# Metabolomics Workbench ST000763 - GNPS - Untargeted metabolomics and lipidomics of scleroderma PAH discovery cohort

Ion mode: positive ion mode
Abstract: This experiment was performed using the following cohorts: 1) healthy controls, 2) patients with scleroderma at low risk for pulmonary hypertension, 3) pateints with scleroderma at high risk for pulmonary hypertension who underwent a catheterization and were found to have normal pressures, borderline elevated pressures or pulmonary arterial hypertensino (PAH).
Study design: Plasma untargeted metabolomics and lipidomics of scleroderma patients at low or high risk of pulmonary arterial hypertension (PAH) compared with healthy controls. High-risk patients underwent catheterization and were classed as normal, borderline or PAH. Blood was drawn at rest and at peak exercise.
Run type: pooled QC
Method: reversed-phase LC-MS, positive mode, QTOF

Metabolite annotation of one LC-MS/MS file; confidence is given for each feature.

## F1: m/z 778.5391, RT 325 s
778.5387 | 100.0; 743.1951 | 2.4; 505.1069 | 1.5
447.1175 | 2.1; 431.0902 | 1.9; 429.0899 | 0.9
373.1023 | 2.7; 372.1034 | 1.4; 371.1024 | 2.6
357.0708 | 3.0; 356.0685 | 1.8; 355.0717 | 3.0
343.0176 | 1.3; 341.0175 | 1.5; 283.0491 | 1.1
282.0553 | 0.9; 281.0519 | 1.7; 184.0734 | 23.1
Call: Level 3: PC 36:6 | C44H76NO8P | [M+H]+.
Peak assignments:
- 184.0734 C5H15NO4P+
- 778.5387 C44H77NO8P+ (precursor)

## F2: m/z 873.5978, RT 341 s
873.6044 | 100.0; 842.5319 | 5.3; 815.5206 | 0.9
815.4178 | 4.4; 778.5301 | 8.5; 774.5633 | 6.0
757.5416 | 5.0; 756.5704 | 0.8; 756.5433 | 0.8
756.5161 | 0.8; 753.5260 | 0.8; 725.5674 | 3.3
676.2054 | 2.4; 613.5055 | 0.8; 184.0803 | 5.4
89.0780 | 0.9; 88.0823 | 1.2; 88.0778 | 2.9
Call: Unassigned.

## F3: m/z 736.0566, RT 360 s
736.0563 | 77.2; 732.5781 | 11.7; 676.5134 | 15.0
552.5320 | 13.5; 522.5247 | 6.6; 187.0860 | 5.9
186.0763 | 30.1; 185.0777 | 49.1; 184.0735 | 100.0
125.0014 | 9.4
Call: No annotation.
